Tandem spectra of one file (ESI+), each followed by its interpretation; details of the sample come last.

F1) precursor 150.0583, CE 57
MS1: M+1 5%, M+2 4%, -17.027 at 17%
56.050 100 C3H6N+ loss of C2H6O2S
104.053 80 C4H10NS+ loss of CH2O2
61.011 78 C2H5S+ loss of C3H7NO2
133.032 48 C5H9O2S+ loss of NH3
102.055 21 C4H8NO2+ loss of CH4S
91.069 14
150.058 12 precursor
87.026 11 C4H7S+ loss of CH5NO2
90.085 10
74.024 6 C2H4NO2+ loss of C3H8S
74.060 5 C3H8NO+ loss of C2H4OS
60.056 4
84.044 3 C4H6NO+ loss of CH6OS
108.095 3
85.028 2 C4H5O2+ loss of CH7NS
What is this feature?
[M+H]+ of Methionine (C5H11NO2S); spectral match. CSCCC(N)C(=O)O. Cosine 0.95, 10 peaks. tR 444 s.

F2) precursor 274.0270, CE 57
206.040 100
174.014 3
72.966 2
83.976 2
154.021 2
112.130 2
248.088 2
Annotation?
Unknown. tR 454 s.

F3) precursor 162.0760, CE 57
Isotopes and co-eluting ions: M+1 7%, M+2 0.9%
84.044 100 C4H6NO+ loss of C2H6O3
116.071 41 C5H10NO2+ loss of CH2O2
56.050 28 C3H6N+ loss of C3H6O4
130.050 21 C5H8NO3+ loss of CH4O
162.076 8 precursor
145.049 7 C6H9O4+ loss of NH3
102.055 2 C4H8NO2+ (*CCC(N)C(=O)O)
Annotation?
Glutamic acid gamma methyl ester, C6H11NO4, [M+H]+, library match (level 2). SMILES COC(=O)CCC(N)C(=O)O. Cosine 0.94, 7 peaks. tR 458 s.

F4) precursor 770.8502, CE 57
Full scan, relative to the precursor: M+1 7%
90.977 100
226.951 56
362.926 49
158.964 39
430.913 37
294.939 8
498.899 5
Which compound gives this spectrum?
Not annotated. tR 458 s.

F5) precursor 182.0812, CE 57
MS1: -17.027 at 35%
136.076 100 C8H10NO+ loss of CH2O2
91.054 64 C7H7+ loss of C2H5NO3
123.044 41 C7H7O2+ loss of C2H5NO
165.054 40 C9H9O3+ loss of NH3
95.049 32 C6H7O+ loss of C3H5NO2
119.049 31 C8H7O+ loss of CH5NO2
78.034 12
68.908 10
What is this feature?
Level 2: Tyrosine | C9H11NO3 | [M+H]+ | c1cc(CC(N)C(=O)O)ccc1O. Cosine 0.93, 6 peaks. tR 460 s.

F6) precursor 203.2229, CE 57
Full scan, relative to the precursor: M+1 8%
112.112 100
129.139 96 C7H17N2+ (*CCCCNCCCN)
84.081 90 C5H10N+ loss of C5H17N3
203.223 33 precursor
58.065 18 C3H8N+ loss of C7H19N3
72.081 8 C4H10N+ loss of C6H17N3
86.097 6
55.054 3
70.065 3 C4H8N+ loss of C6H19N3
Which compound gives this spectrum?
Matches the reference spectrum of Spermine. Formula C10H26N4, ion [M+H]+, structure NCCCNCCCCNCCCN. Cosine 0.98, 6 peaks. tR 460 s.

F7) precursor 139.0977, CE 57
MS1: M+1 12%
81.045 100 C4H5N2+ loss of C2H6N2
122.071 38 C6H8N3+ loss of NH3
139.098 38 precursor
54.034 15 C3H4N+ loss of C3H7N3
What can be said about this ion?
Ion formula C6H11N4+; adduct and structure open. tR 462 s.

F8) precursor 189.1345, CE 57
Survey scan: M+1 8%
70.065 100 C4H8N+ loss of C3H9N3O2
189.135 46 precursor
60.056 28
130.086 26 C6H12NO2+ loss of CH5N3
172.108 8 C7H14N3O2+ loss of NH3
112.087 3 C5H10N3+ loss of C2H7NO2
72.081 3
86.097 2
What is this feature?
Formula C7H16N4O2, ion [M+H]+. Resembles Arginine methyl ester (COC(=O)C(N)CCCN=C(N)N) but not peak for peak; possibly an isomer. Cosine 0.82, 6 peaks. tR 465 s.

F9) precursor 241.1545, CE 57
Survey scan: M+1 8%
241.155 100 precursor
58.065 31 C3H8N+ loss of C9H13NO3
84.081 10 C5H10N+ loss of C7H11NO3
196.097 6 C10H14NO3+ loss of C2H7N
70.065 5 C4H8N+ loss of C8H13NO3
98.096 2 C6H12N+ loss of C6H9NO3
128.107 2 C7H14NO+ loss of C5H7NO2
55.054 1 C4H7+ loss of C8H14N2O3
Which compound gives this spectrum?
Ion formula C12H21N2O3+; adduct and structure open. tR 470 s.
Candidates, with the chance of each: N,N-dimethyl-prolyl-proline, C[N+]1(C)CCCC1C(=O)N1CCCC1C(=O)O as [M]+: 30% | CN(C)CCC=CC(=O)N1CCCC1C(=O)O as [M+H]+ (in silico): 3% | none of these: 67%

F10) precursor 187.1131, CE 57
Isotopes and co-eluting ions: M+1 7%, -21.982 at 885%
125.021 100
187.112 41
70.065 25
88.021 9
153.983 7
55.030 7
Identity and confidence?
Unassigned. tR 470 s.

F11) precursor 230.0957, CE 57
127.033 100 C5H7N2S+ loss of C4H9NO2
162.050 81
186.107 74 C8H16N3S+ loss of CO2
230.096 58 precursor
70.065 47 C4H8N+ loss of C5H8N2O2S
60.081 45 C3H10N+ loss of C6H6N2O2S
143.090 20 C8H15S+ loss of CHN3O2
141.001 19 C6H5O2S+ loss of C3H11N3
69.057 18
93.965 12
Annotation?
Ion formula C9H16N3O2S+; adduct and structure open. Class: Carboxylic acids and derivatives. tR 471 s.

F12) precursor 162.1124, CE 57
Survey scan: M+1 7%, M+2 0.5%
162.112 100 precursor
103.039 31 C4H7O3+ loss of C3H9N
60.081 25 C3H10N+ loss of C4H6O3
85.028 11 C4H5O2+ loss of C3H11NO
102.091 10 C5H12NO+ loss of C2H4O2
58.065 4 C3H8N+ loss of C4H8O3
57.034 2 C3H5O+ loss of C4H11NO2
59.073 2
What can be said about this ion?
Ion formula C7H16NO3+; adduct and structure open. tR 472 s.

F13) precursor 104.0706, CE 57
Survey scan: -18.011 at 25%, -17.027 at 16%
87.044 100 C4H7O2+ loss of NH3
69.034 34 C4H5O+ loss of H2O + NH3
86.060 25 C4H8NO+ loss of H2O
58.065 15 C3H8N+ loss of CH2O2
104.070 7 precursor
62.929 5
60.081 4
65.903 3
Which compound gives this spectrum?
Ion formula C4H10NO2+; adduct and structure open. tR 473 s.

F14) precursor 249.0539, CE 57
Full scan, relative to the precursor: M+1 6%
203.048 100 C7H11N2O3S+ loss of CH2O2
58.995 46 C2H3S+ loss of C6H10N2O5
100.021 43 C4H6NS+ loss of C4H7NO5
249.054 30 precursor
116.017 15 C4H6NOS+ loss of C4H7NO4
146.027 13 C5H8NO2S+ loss of C3H5NO3
162.022 8 C5H8NO3S+ loss of C3H5NO2
161.096 6
88.039 6 C3H6NO2+ loss of C5H7NO3S
86.990 5 C3H3OS+ loss of C5H10N2O4
76.039 5 C2H6NO2+ loss of C6H7NO3S
181.008 5
56.050 4
144.012 3
157.043 3
128.016 3
88.021 3
93.931 3
What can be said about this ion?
Ion C8H13N2O5S+, likely [M+H]+ of C8H12N2O5S; structure open. tR 477 s.
Candidates for C8H12N2O5S [M+H]+, with the chance of each: CC1(C(=O)O)NC(C(=O)NCC(=O)O)CS1 (in silico): 17% | O=C(O)CNC(=O)C1CSCC(C(=O)O)N1 (in silico): 3% | none of these: 80%

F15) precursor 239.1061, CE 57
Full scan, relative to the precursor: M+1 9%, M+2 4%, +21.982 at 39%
239.106 100 precursor
131.118 17 C6H15N2O+ loss of C2H4O3S
70.065 14 C4H8N+ loss of C4H11NO4S
88.076 11 C4H10NO+ loss of C4H9NO3S
99.092 6 C5H11N2+ loss of C3H8O4S
152.038 6 C4H10NO3S+ loss of C4H9NO
97.076 5 C5H9N2+ loss of C3H10O4S
56.050 4
112.100 4
84.081 4 C5H10N+ loss of C3H9NO4S
128.094 2
192.057 2
100.076 2 C5H10NO+ loss of C3H9NO3S
143.118 2 C7H15N2O+ loss of CH4O3S
58.065 1 C3H8N+ loss of C5H11NO4S
68.050 1
164.038 1 C5H10NO3S+ loss of C3H9NO
91.054 1
What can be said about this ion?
[M+H]+ of 4-(2-Hydroxyethyl)-1-piperazineethanesulfonic acid (C8H18N2O4S); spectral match. OCC[NH+]1CCN(CCS(=O)(=O)[O-])CC1. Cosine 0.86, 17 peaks. tR 479 s.

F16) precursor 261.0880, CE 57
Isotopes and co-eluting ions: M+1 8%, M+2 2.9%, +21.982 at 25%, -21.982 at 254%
261.088 100 precursor
86.096 29 C5H12N+ loss of C3H6NNaO4S
84.044 5 C4H6NO+ loss of C4H12NNaO3S
157.134 5 C8H17N2O+ (*CCN1CCN(CCO)CC1)
132.102 3 C6H14NO2+ loss of C2H4NNaO2S
69.070 3 C5H9+ loss of C3H9N2NaO4S
148.060 2 C5H10NO4+ loss of C3H8NNaS
100.076 2 C5H10NO+ loss of C3H8NNaO3S
87.100 2
147.076 2 C5H11N2O3+ loss of C3H7NaOS
84.081 2 C5H10N+ loss of C3H8NNaO4S
215.139 2
148.080 2
56.050 2 C3H6N+
131.053 2 C6H11OS+ loss of C2H7N2NaO3
130.050 2 C5H8NO3+ loss of C3H10NNaOS
97.076 1 C5H9N2+ loss of C3H9NaO4S
58.065 1 C3H8N+
What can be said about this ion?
Best structure, with high confidence: 4-(2-Hydroxyethyl)-1-piperazineethanesulfonic acid, O=S(=O)(O)CCN1CCN(CCO)CC1 (C8H18N2O4S, [M+Na]+). tR 479 s.
Candidates for C8H18N2O4S [M+Na]+, with the chance of each: 4-(2-Hydroxyethyl)-1-piperazineethanesulfonic acid, O=S(=O)(O)CCN1CCN(CCO)CC1: 93% | none of these: 7%

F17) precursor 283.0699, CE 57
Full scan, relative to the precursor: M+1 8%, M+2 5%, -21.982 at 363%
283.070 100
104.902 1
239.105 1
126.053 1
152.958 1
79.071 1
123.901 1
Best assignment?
Not annotated. tR 480 s.

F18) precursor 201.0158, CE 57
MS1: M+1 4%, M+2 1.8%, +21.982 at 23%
98.984 100 H4O4P+ loss of C4H6O3
103.039 44 C4H7O3+ loss of H3PO4
140.995 15 C2H6O5P+ loss of C2H4O2
71.013 5 C3H3O2+ loss of CH7O5P
201.016 4 precursor
61.029 4
62.982 3
Annotation?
Ion C4H10O7P+, likely [M+H]+ of C4H9O7P; structure open. tR 481 s.
Candidates for C4H9O7P [M+H]+, with the chance of each: COC(=O)C(O)COP(=O)(O)O (in silico): 20% | Erythrose 4-phosphate, O=CC(O)C(O)COP(=O)(O)O: 8% | none of these: 72%

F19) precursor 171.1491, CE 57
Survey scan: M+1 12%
171.149 100 precursor
72.044 89 C3H6NO+ loss of C6H13N
89.071 56 C3H9N2O+ loss of C6H10
55.054 36 C4H7+ loss of C5H12N2O
83.086 24 C6H11+ loss of C3H8N2O
72.081 10 C4H10N+ loss of C5H9NO
What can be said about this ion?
Ion C9H19N2O+, likely [M+H]+ of C9H18N2O; structure open. tR 482 s.
Candidates for C9H18N2O [M+H]+, with the chance of each: 3-Cyclohexyl-1,1-dimethylurea, CN(C)C(=O)NC1CCCCC1: 26% | none of these: 74%

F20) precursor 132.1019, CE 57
90.055 100 C3H8NO2+ loss of C3H6
87.055 4
114.066 3
Annotation?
Ion formula C6H14NO2+; adduct and structure open. Possibly formed in the source. tR 482 s.

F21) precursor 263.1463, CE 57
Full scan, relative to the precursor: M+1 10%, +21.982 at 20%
132.077 100 C4H10N3O2+ loss of C4H9N3O2
90.055 24 C3H8NO2+ loss of C5H11N5O2
219.072 2
62.982 2
What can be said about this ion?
Ion formula C8H19N6O4+; adduct and structure open. tR 483 s.

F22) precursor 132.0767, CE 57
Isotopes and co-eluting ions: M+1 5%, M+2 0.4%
90.055 100 C3H8NO2+ loss of CH2N2
132.077 61 precursor
87.055 5 C3H7N2O+ loss of CH3NO
114.066 3
What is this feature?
Ion formula C4H10N3O2+; adduct and structure open. tR 485 s.

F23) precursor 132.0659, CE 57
90.055 100 C3H8NO2+ loss of C2H2O
87.055 4
114.066 3
Annotation?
Ion C5H10NO3+, likely [M+H]+ of C5H9NO3; structure open. tR 485 s.
Candidates for C5H9NO3 [M+H]+, with the chance of each: N-acetylalanine, CC(=O)NC(C)C(=O)O: 28% | none of these: 72%

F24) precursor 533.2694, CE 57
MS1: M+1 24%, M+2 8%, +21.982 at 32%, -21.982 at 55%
533.269 100 precursor
308.158 19 C13H23N3NaO4+
70.065 18 C4H8N+
262.152 17 C12H21N3NaO2+
488.248 11 C22H35N5NaO6+ loss of CH3NO
195.074 10 C7H12N2NaO3+
405.209 9 C15H29N6O7+ loss of C8H9Na
127.086 4 C6H11N2O+
155.082 3 C7H11N2O2+
516.243 2 C23H35N5NaO7+ loss of NH3
359.205 2 C17H28N4NaO3+ loss of C6H10N2O4
290.148 2 C13H21N3NaO3+
404.225 1
138.053 1 C5H9NNaO2+
407.656 1
319.096 1
137.038 1
Best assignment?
Ion C23H38N6NaO7+, likely [M+Na]+ of C23H38N6O7; structure open. Class: Polypeptides. tR 486 s.

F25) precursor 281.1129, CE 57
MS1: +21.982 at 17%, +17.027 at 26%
120.081 100 C8H10N+ loss of C5H7NO5
166.086 62 C9H12NO2+ loss of C4H5NO3
88.039 43 C3H6NO2+ loss of C10H11NO3
103.054 32
91.054 27 C7H7+ loss of C6H10N2O5
246.077 24 C13H12NO4+ loss of H2O + NH3
235.107 23 C12H15N2O3+ loss of CH2O2
164.929 17
263.101 17
59.924 14
214.256 14
203.990 12
Identity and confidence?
C13H16N2O5, [M+H]+: Asp-Phe or an isomer (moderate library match). NC(CC(=O)O)C(=O)NC(Cc1ccccc1)C(=O)O. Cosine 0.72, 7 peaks. tR 489 s.

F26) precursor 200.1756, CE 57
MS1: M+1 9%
200.175 100 precursor
129.102 63 C6H13N2O+ loss of C4H9N
72.081 58 C4H10N+ loss of C6H12N2O
156.149 13 C8H18N3+ loss of C2H4O
85.076 9 C4H9N2+ loss of C6H13NO
84.081 6 C5H10N+ loss of C5H12N2O
111.092 6 C6H11N2+ loss of C4H11NO
58.065 3 C3H8N+ loss of C7H14N2O
59.968 2
85.081 2
76.941 2
95.049 2
60.040 2
Best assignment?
Ion formula C10H22N3O+; adduct and structure open. tR 491 s.

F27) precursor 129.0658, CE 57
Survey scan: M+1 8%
83.060 100 C4H7N2+ loss of CH2O2
129.066 21 precursor
56.050 10 C3H6N+ loss of C2H3NO2
Which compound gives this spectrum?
Ion C5H9N2O2+, likely [M+H]+ of C5H8N2O2; structure open. tR 491 s.
Candidates for C5H8N2O2 [M+H]+, with the chance of each: 3-methyl-4,5-dihydro-1H-pyrazole-5-carboxylic acid, CC1=NNC(C(=O)O)C1: 10% | 2-Amino-4-cyanobutanoic acid, N#CCCC(N)C(=O)O: 6% | 2-methyl-4,5-dihydro-1H-imidazole-5-carboxylic acid, CC1=NCC(C(=O)O)N1: 5% | 1,4,5,6-tetrahydropyridazine-6-carboxylic acid, O=C(O)C1CCC=NN1: 4% | none of these: 75%

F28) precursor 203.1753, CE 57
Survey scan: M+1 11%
72.081 100 C4H10N+ loss of C6H13NO2
186.149 19 C10H20NO2+ loss of NH3
140.143 14 C9H18N+ loss of CH5NO2
203.175 11 precursor
98.096 3
Best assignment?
Ion C10H23N2O2+, likely [M+H]+ of C10H22N2O2; structure open. tR 492 s.
Candidates for C10H22N2O2 [M+H]+, with the chance of each: CC(C)CC(NCCCCN)C(=O)O: 39% | none of these: 61%

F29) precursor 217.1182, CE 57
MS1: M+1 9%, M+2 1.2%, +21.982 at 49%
70.065 100 C4H8N+ loss of C5H9NO4
116.071 73 C5H10NO2+ loss of C4H7NO2
217.118 41 precursor
74.060 36 C3H8NO+ loss of C6H9NO3
56.050 9 C3H6N+ loss of C6H11NO4
199.108 6 C9H15N2O3+ loss of H2O
57.034 3
80.948 2
95.049 2
96.053 2
Annotation?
Level 3: C9H16N2O4 | [M+H]+ | H-thr-pro-oh or isomer | CC(O)C(N)C(=O)N1CCCC1C(=O)O. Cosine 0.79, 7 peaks. tR 493 s.

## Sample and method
Species: Homo sapiens
MS platform: Thermo Q Exactive HF hybrid Orbitrap
Strain: A549
Time: 4 days
Material: A549 cells
Treatment: mock infection (DMEM only)
Sample: genotype: Human
Project: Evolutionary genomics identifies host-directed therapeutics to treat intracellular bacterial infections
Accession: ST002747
